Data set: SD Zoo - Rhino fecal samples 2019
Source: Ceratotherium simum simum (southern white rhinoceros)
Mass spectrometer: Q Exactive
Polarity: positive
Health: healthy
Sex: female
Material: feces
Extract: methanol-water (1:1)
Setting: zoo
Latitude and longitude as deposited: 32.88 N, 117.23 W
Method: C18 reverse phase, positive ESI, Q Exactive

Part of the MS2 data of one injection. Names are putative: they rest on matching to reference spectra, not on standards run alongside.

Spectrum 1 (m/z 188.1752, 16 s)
188.1753;69.0 = C9H22N3O+ precursor
172.1522;3.4
171.1488;68.5 = C9H19N2O+ (loss of NH3)
170.1166;4.7
170.0807;4.3
170.0630;6.5
142.0861;7.3
131.1174;4.3 = C6H15N2O+ (loss of C3H7N)
130.0855;7.0
129.1018;8.7 = C6H13N2O+ (loss of C3H9N)
128.1066;3.2
128.0704;17.6
117.1019;12.4 = C5H13N2O+ (loss of C4H9N)
114.8928;4.6
114.0911;26.0 = C6H12NO+ (loss of C3H10N2)
112.8956;3.3
112.1117;8.0 = C7H14N+ (loss of C2H8N2O)
112.0755;3.5
100.0754;84.9 = C5H10NO+ (loss of C4H12N2)
84.0807;17.2 = C5H10N+ (loss of C4H12N2O)
72.0809;100.0 = C4H10N+ (loss of C5H12N2O)
70.0652;6.9 = C4H8N+ (loss of C5H14N2O)
58.0655;8.2 = C3H8N+ (loss of C6H14N2O)
Call: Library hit: N1-Acetylspermidine; C9H21N3O; [M+H]+; CC(=O)NCCCNCCCCN. No standard was run, so an isomer is possible.

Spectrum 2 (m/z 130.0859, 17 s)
130.0861;70.5 = C6H12NO2+ precursor
112.0868;3.5
84.0807;90.5 = C5H10N+ (loss of CH2O2)
84.0443;67.1 = C4H6NO+ (loss of C2H6O)
71.0493;6.5 = C4H7O+ (loss of C2H5NO)
70.0653;100.0 = C4H8N+ (loss of C2H4O2)
60.0560;3.4
Call: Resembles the [M+H]+ spectrum of 5-propyloxolan-2-one (CCCC1CCC(=O)O1, m/z 129.0910); the precursor differs by +N -CH. (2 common, 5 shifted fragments) That gives C6H11NO2 ([M+H]+). The link is tentative.

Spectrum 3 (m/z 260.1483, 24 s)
260.1494;93.3 = C12H22NO5+ precursor
254.9486;8.8
243.0788;13.5
242.1754;14.7
242.1388;14.4 = C12H20NO4+ (loss of H2O)
228.0976;54.4
215.1399;8.1
214.1063;8.4 = C10H16NO4+ (loss of C2H6O)
200.1273;12.6 = C10H18NO3+ (loss of C2H4O2)
182.0920;8.7
174.0753;8.2 = C7H12NO4+ (loss of C5H10O)
170.1169;7.8 = C9H16NO2+ (loss of C3H6O3)
148.0600;14.4 = C5H10NO4+ (loss of C7H12O)
147.1125;15.3
146.0922;20.4
144.1017;79.0 = C7H14NO2+ (loss of C5H8O3)
142.0856;14.6 = C7H12NO2+ (loss of C5H10O3)
140.0701;8.9 = C7H10NO2+ (loss of C5H12O3)
130.0860;38.0 = C6H12NO2+ (loss of C6H10O3)
130.0494;7.9 = C5H8NO3+ (loss of C7H14O2)
129.1019;14.3
128.0705;22.6 = C6H10NO2+ (loss of C6H12O3)
126.0911;17.9 = C7H12NO+ (loss of C5H10O4)
116.0702;10.1 = C5H10NO2+ (loss of C7H12O3)
114.0547;24.0 = C5H8NO2+ (loss of C7H14O3)
112.0754;14.9 = C6H10NO+ (loss of C6H12O4)
101.0594;19.3 = C5H9O2+ (loss of C7H13NO3)
100.0755;16.7 = C5H10NO+ (loss of C7H12O4)
87.0440;13.3 = C4H7O2+ (loss of C8H15NO3)
86.0963;100.0 = C5H12N+ (loss of C7H10O5)
86.0598;18.2 = C4H8NO+ (loss of C8H14O4)
84.0807;73.2 = C5H10N+ (loss of C7H12O5)
84.0446;8.3 = C4H6NO+ (loss of C8H16O4)
82.0284;7.6 = C4H4NO+ (loss of C8H18O4)
70.0654;12.9 = C4H8N+ (loss of C8H14O5)
56.0498;7.8 = C3H6N+
Call: Ion C12H22NO5+, likely [M+H]+ of C12H21NO5; structure open. Confidence 0.94.

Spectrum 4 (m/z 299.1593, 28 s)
299.1599;100.0 = C14H23N2O5+ precursor
281.1493;10.1 = C14H21N2O4+ (loss of H2O)
281.1123;5.2
253.1547;4.5 = C13H21N2O3+ (loss of CH2O2)
213.0869;7.6 = C9H13N2O4+ (loss of C5H10O)
199.1070;5.7 = C9H15N2O3+ (loss of C5H8O2)
184.0956;4.1 = C9H14NO3+ (loss of C5H9NO2)
183.1123;4.5 = C9H15N2O2+ (loss of C5H8O3)
181.0969;8.7 = C9H13N2O2+ (loss of C5H10O3)
169.8601;3.6
152.0711;4.8 = C8H10NO2+ (loss of C6H13NO3)
142.0865;4.0 = C7H12NO2+ (loss of C7H11NO3)
121.0775;3.6
118.0858;7.9 = C5H12NO2+ (loss of C9H11NO3)
116.0704;4.3 = C5H10NO2+ (loss of C9H13NO3)
104.0698;3.6 = C4H10NO2+ (loss of C10H13NO3)
101.0597;12.3 = C5H9O2+ (loss of C9H14N2O3)
100.0760;4.2 = C5H10NO+ (loss of C9H13NO4)
98.0598;4.3 = C5H8NO+
87.0439;6.9 = C4H7O2+
84.0806;7.1 = C5H10N+
83.0493;5.8 = C5H7O+
70.0653;8.3 = C4H8N+
55.0547;3.6 = C4H7+
Call: The ion is C14H23N2O5+. Confidence 0.96.

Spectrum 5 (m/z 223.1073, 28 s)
223.1072;42.9 = C11H15N2O3+ precursor
206.1003;4.9
205.0968;100.0 = C11H13N2O2+ (loss of H2O)
177.1024;8.0 = C10H13N2O+ (loss of CH2O2)
176.0695;6.4 = C10H10NO2+ (loss of CH5NO)
165.0543;3.4
160.0992;5.0
138.0541;3.7
124.0389;4.8 = C6H6NO2+ (loss of C5H9NO)
123.0912;8.1 = C7H11N2+ (loss of C4H4O3)
121.0645;4.2 = C8H9O+ (loss of C3H6N2O2)
119.0159;9.7
108.0445;3.0
101.0597;13.9 = C5H9O2+ (loss of C6H6N2O)
87.0440;32.3 = C4H7O2+ (loss of C7H8N2O)
83.0490;5.4 = C5H7O+ (loss of C6H8N2O2)
70.0653;10.8 = C4H8N+ (loss of C7H7NO3)
55.0545;3.6
Call: The ion is C11H15N2O3+. Confidence 0.99.

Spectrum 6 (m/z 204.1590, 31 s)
204.1592;100.0 = C10H22NO3+ precursor
186.1488;25.9 = C10H20NO2+ (loss of H2O)
186.1121;13.8
186.0764;6.1
186.0578;10.0
180.9634;5.2
178.9692;10.6
168.1380;9.5 = C10H18NO+ (loss of 2 H2O)
168.1012;5.3
168.0650;5.7
158.1535;14.3 = C9H20NO+ (loss of CH2O2)
158.1175;49.5 = C8H16NO2+ (loss of C2H6O)
158.0804;7.3
158.0597;6.1
144.1018;13.3 = C7H14NO2+ (loss of C3H8O)
144.0643;5.7
140.1435;5.4 = C9H18N+ (loss of CH2O2 + H2O)
138.0545;10.8
132.1019;15.2 = C6H14NO2+ (loss of C4H8O)
130.0863;8.4 = C6H12NO2+ (loss of C4H10O)
126.0542;5.7
118.0859;8.6 = C5H12NO2+ (loss of C5H10O)
112.0754;6.5 = C6H10NO+ (loss of C4H12O2)
104.1069;8.0 = C5H14NO+ (loss of C5H8O2)
101.0595;26.4 = C5H9O2+ (loss of C5H13NO)
100.0755;19.2 = C5H10NO+ (loss of C5H12O2)
87.0441;15.1 = C4H7O2+ (loss of C6H15NO)
86.0964;28.0 = C5H12N+ (loss of C5H10O3)
86.0599;5.4 = C4H8NO+ (loss of C6H14O2)
84.0806;5.3 = C5H10N+ (loss of C5H12O3)
83.0490;5.2 = C5H7O+ (loss of C5H15NO2)
82.0654;4.8 = C5H8N+ (loss of C5H14O3)
77.9598;6.0
72.0810;9.4 = C4H10N+ (loss of C6H12O3)
69.0702;7.0 = C5H9+ (loss of C5H13NO3)
55.0546;5.6 = C4H7+ (loss of C6H15NO3)
Call: Ion C10H22NO3+, likely [M+H]+ of C10H21NO3; structure open. Confidence 0.94.

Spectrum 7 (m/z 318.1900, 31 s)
318.1910;100.0 = C15H28NO6+ precursor
300.1797;20.8 = C15H26NO5+ (loss of H2O)
282.1692;12.9 = C15H24NO4+ (loss of 2 H2O)
253.2332;6.3
184.0960;7.1 = C9H14NO3+ (loss of C6H14O3)
175.0738;6.8
174.1123;20.5 = C8H16NO3+ (loss of C7H12O3)
172.0969;9.9 = C8H14NO3+ (loss of C7H14O3)
143.1176;8.6
138.0907;9.6 = C8H12NO+ (loss of C7H16O5)
86.0964;23.3 = C5H12N+
72.0808;7.7 = C4H10N+
54.0310;4.9
53.9440;4.9
Call: Best ion formula, uncertain: C15H28NO6+. Confidence 0.70.

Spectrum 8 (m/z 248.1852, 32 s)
248.1851;100.0 = C12H26NO4+ precursor
231.0758;15.7
230.1749;20.4 = C12H24NO3+ (loss of H2O)
230.1392;10.7
202.1428;7.6 = C10H20NO3+ (loss of C2H6O)
188.1273;13.8 = C9H18NO3+ (loss of C3H8O)
174.1119;10.6 = C8H16NO3+ (loss of C4H10O)
170.1169;8.1 = C9H16NO2+ (loss of C3H10O2)
138.0913;6.0
118.0858;10.3 = C5H12NO2+ (loss of C7H14O2)
110.0594;5.1 = C6H8NO+ (loss of C6H18O3)
101.0597;20.5 = C5H9O2+ (loss of C7H17NO2)
100.0754;13.1 = C5H10NO+ (loss of C7H16O3)
95.0853;14.5 = C7H11+ (loss of C5H15NO4)
86.0961;6.6 = C5H12N+ (loss of C7H14O4)
84.0808;6.9 = C5H10N+ (loss of C7H16O4)
65.0360;4.7
Call: The ion is C12H26NO4+. Confidence 0.95.

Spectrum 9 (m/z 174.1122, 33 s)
174.1126;55.9 = C8H16NO3+ precursor
156.1020;94.5 = C8H14NO2+ (loss of H2O)
148.9762;17.2
147.0661;9.4
128.1424;13.5
128.1065;19.2 = C7H14NO+ (loss of CH2O2)
123.1166;18.0
112.0753;21.2 = C6H10NO+ (loss of C2H6O2)
101.0596;32.7 = C5H9O2+ (loss of C3H7NO)
100.0754;33.9 = C5H10NO+ (loss of C3H6O2)
88.0756;82.0 = C4H10NO+ (loss of C4H6O2)
86.0965;25.5 = C5H12N+ (loss of C3H4O3)
84.0809;18.7 = C5H10N+ (loss of C3H6O3)
74.0602;100.0 = C3H8NO+ (loss of C5H8O2)
72.0809;12.6 = C4H10N+ (loss of C4H6O3)
70.0653;29.6 = C4H8N+ (loss of C4H8O3)
67.0544;11.1 = C5H7+ (loss of C3H9NO3)
60.0558;11.1
Call: The ion is C8H16NO3+. Confidence 0.99.

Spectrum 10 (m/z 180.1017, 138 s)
180.1017;87.7 = C10H14NO2+ precursor
152.1065;15.7 = C9H14NO+ (loss of CO)
150.0909;14.0 = C9H12NO+ (loss of CH2O)
120.0807;10.6 = C8H10N+ (loss of C2H4O2)
119.0494;7.7 = C8H7O+ (loss of C2H7NO)
105.0692;8.6 = C8H9+ (loss of C2H5NO2)
101.0596;48.5 = C5H9O2+ (loss of C5H5N)
94.0651;8.8 = C6H8N+ (loss of C4H6O2)
90.0686;6.1
83.0493;21.8 = C5H7O+ (loss of C5H7NO)
83.0445;6.1
80.0496;100.0 = C5H6N+ (loss of C5H8O2)
56.9652;9.1
55.0546;18.5 = C4H7+ (loss of C6H7NO2)
Call: The ion is C10H14NO2+. Confidence 1.00.
Ranked candidates for C10H14NO2 [M]+: carboxybutylpyridinium, O=C(O)CCCC[n+]1ccccc1 (0.13); none of these (0.87)

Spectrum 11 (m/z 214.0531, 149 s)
204.9332;9.6
178.1230;9.4
176.9380;15.6
172.0426;100.0 = C7H10NO2S+ (loss of C2H2O)
154.0319;93.0 = C7H8NOS+ (loss of C2H4O2)
150.1277;5.8
138.0911;10.0 = C8H12NO+ (loss of CO2S)
124.0755;19.8 = C7H10NO+ (loss of C2H2O2S)
112.0213;19.7 = C5H6NS+ (loss of C4H6O3)
88.0755;8.3
84.9597;17.2
Call: Ion C9H12NO3S+, likely [M+H]+ of C9H11NO3S; structure open. Confidence 0.91.

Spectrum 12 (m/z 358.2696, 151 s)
358.2688;100.0 = C18H36N3O4+ precursor
341.2418;9.5 = C18H33N2O4+ (loss of NH3)
321.0148;7.4
228.1598;53.3 = C12H22NO3+ (loss of C6H14N2O)
144.0808;6.1 = C10H10N+
100.0756;44.6 = C5H10NO+
63.8845;4.9
57.0383;5.8
Call: Best ion formula, uncertain: C18H36N3O4+. Confidence 0.87.

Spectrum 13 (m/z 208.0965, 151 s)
208.0962;19.5 = C11H14NO3+ precursor
192.0279;3.4
189.0531;6.1
180.1018;48.5 = C10H14NO2+ (loss of CO)
162.0913;22.5 = C10H12NO+ (loss of CH2O2)
162.0634;3.8
161.0594;12.2 = C10H9O2+ (loss of CH5NO)
150.0915;20.6 = C9H12NO+ (loss of C2H2O2)
149.0959;4.8 = C10H13O+ (loss of CHNO2)
149.0592;11.7 = C9H9O2+ (loss of C2H5NO)
148.0755;23.9 = C9H10NO+ (loss of C2H4O2)
134.0960;4.6 = C9H12N+ (loss of C2H2O3)
125.0951;4.2 = C8H13O+ (loss of C3HNO2)
122.0597;29.0 = C7H8NO+ (loss of C4H6O2)
120.0806;45.9 = C8H10N+ (loss of C3H4O3)
108.0442;100.0 = C6H6NO+ (loss of C5H8O2)
107.0849;3.5
107.0491;4.4 = C7H7O+ (loss of C4H7NO2)
106.0652;4.5 = C7H8N+ (loss of C4H6O3)
101.0596;56.4 = C5H9O2+ (loss of C6H5NO)
94.0651;7.6 = C6H8N+ (loss of C5H6O3)
84.9596;3.8
83.0493;18.6 = C5H7O+ (loss of C6H7NO2)
80.0496;23.1 = C5H6N+ (loss of C6H8O3)
59.0495;8.0 = C3H7O+ (loss of C8H7NO2)
55.0546;40.4 = C4H7+ (loss of C7H7NO3)
Call: The ion is C11H14NO3+. Confidence 0.99.
Ranked candidates: 5-[2-formyl-5-(hydroxymethyl)pyrrol-1-yl]pentanoic acid, O=Cc1ccc(CO)n1CCCCC(=O)O as [M+H-H2O]+ (in silico) (0.06); CC(C)C1C(=O)OCc2ccc(C=O)n21 as [M+H]+ (0.06); CC(CC(=O)O)Cn1c(C=O)ccc1CO as [M+H-H2O]+ (in silico) (0.03); none of these (0.85)

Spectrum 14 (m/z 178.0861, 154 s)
178.0858;16.4 = C10H12NO2+ precursor
172.9527;13.9
154.9416;3.7
137.0593;3.6
133.1007;3.1
133.0841;3.3
132.0805;100.0 = C9H10N+ (loss of CH2O2)
119.0490;11.5 = C8H7O+ (loss of C2H5NO)
91.0543;5.9 = C7H7+ (loss of C3H5NO2)
58.0656;7.3 = C3H8N+ (loss of C7H4O2)
Call: Ion C10H12NO2+, likely [M+H]+ of C10H11NO2; structure open. Confidence 0.94.
Ranked candidates for C10H11NO2 [M+H]+: 1,2,3,4-Tetrahydroisoquinoline-3-carboxylic acid, O=C(O)C1Cc2ccccc2CN1 (0.12); O=C(O)C1NCCc2ccccc21 (0.03); none of these (0.85)

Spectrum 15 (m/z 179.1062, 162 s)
179.1063;27.7 = C11H15O2+ precursor
161.1324;3.4
161.0958;18.1 = C11H13O+ (loss of H2O)
137.0958;14.2 = C9H13O+ (loss of C2H2O)
133.1008;33.5 = C10H13+ (loss of CH2O2)
121.1009;3.1
120.0885;4.1
119.0853;100.0 = C9H11+ (loss of C2H4O2)
119.0489;3.3
117.0697;6.1 = C9H9+ (loss of C2H6O2)
107.0854;3.8
105.0695;6.4 = C8H9+ (loss of C3H6O2)
95.0852;4.8 = C7H11+ (loss of C4H4O2)
91.0540;20.3 = C7H7+ (loss of C4H8O2)
Call: The ion is C11H15O2+. Confidence 1.00.

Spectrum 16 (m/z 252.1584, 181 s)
252.1587;100.0 = C14H22NO3+ precursor
234.1483;48.0 = C14H20NO2+ (loss of H2O)
229.0738;3.9
215.9845;3.6
207.1580;4.2
206.1535;66.7 = C13H20NO+ (loss of CH2O2)
149.0838;4.3
104.0934;3.5
Call: Ion C14H22NO3+, likely [M+H]+ of C14H21NO3; structure open. Confidence 0.93.
Ranked candidates for C14H21NO3 [M+H]+: CC(C)CC(NCCc1ccc(O)cc1)C(=O)O (0.10); 8-(5-hydroxy-6-methyl-2-pyridinyl)octanoic acid, Cc1nc(CCCCCCCC(=O)O)ccc1O (0.06); 2-[(2-hydroxy-2-phenylethyl)amino]-4-methylpentanoic acid, CC(C)CC(NCC(O)c1ccccc1)C(=O)O (0.05); none of these (0.79)

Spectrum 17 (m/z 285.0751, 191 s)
285.0756;100.0 = C16H13O5+ precursor
268.0677;6.5
267.1010;16.1
267.0649;71.0 = C16H11O4+ (loss of H2O)
261.0408;11.7
249.0911;8.6
239.0700;11.1 = C15H11O3+ (loss of CH2O2)
225.0919;5.4
211.0744;19.3 = C14H11O2+ (loss of C2H2O3)
203.0223;3.7
193.0643;8.7 = C14H9O+ (loss of C2H4O4)
183.0799;11.2 = C13H11O+ (loss of C3H2O4)
165.0695;10.5 = C13H9+ (loss of C3H4O5)
147.0445;4.4 = C9H7O2+ (loss of C7H6O3)
145.0642;5.1 = C10H9O+ (loss of C6H4O4)
131.0492;4.7 = C9H7O+ (loss of C7H6O4)
123.0418;4.6
111.0258;4.0
107.0489;16.1 = C7H7O+ (loss of C9H6O4)
Call: The ion is C16H13O5+. Confidence 1.00.
Ranked candidates for C16H12O5 [M+H]+: brazilein, O=C1C=C2CC3(O)COc4cc(O)ccc4C3=C2C=C1O (0.15); none of these (0.85)

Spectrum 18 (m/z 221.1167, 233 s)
221.1171;89.7 = C13H17O3+ precursor
203.1429;26.0
203.1061;20.7 = C13H15O2+ (loss of H2O)
193.1210;6.4
185.1319;21.3
175.1473;22.9
175.1116;100.0 = C12H15O+ (loss of CH2O2)
161.1323;40.7
161.0954;9.5 = C11H13O+ (loss of C2H4O2)
159.1161;11.7 = C12H15+ (loss of CH2O3)
157.1008;7.0 = C12H13+ (loss of CH2O2 + H2O)
147.1165;76.5 = C11H15+ (loss of C2H2O3)
147.0802;8.2 = C10H11O+ (loss of C3H6O2)
143.0858;13.2 = C11H11+ (loss of C2H6O3)
135.0802;9.3 = C9H11O+ (loss of C4H6O2)
133.1006;23.1 = C10H13+ (loss of C3H4O3)
131.0855;9.4 = C10H11+ (loss of C3H6O3)
123.0802;17.7 = C8H11O+ (loss of C5H6O2)
121.1008;16.5 = C9H13+ (loss of C4H4O3)
121.0642;52.1 = C8H9O+ (loss of C5H8O2)
119.0855;42.8 = C9H11+ (loss of C4H6O3)
113.0230;7.1 = C5H5O3+ (loss of C8H12)
109.1010;8.2 = C8H13+ (loss of C5H4O3)
107.0853;41.4 = C8H11+ (loss of C5H6O3)
105.0696;22.9 = C8H9+ (loss of C5H8O3)
99.0800;6.7 = C6H11O+ (loss of C7H6O2)
95.0855;11.7 = C7H11+ (loss of C6H6O3)
93.0697;47.2 = C7H9+ (loss of C6H8O3)
91.0539;12.2 = C7H7+ (loss of C6H10O3)
90.9763;15.9
81.0699;16.9 = C6H9+ (loss of C7H8O3)
79.0543;16.9 = C6H7+ (loss of C7H10O3)
69.0701;10.8 = C5H9+ (loss of C8H8O3)
67.0545;9.5 = C5H7+ (loss of C8H10O3)
56.9649;6.4
55.0547;7.6 = C4H7+ (loss of C9H10O3)
Call: Ion C13H17O3+, likely [M+H]+ of C13H16O3; structure open. Confidence 0.78.
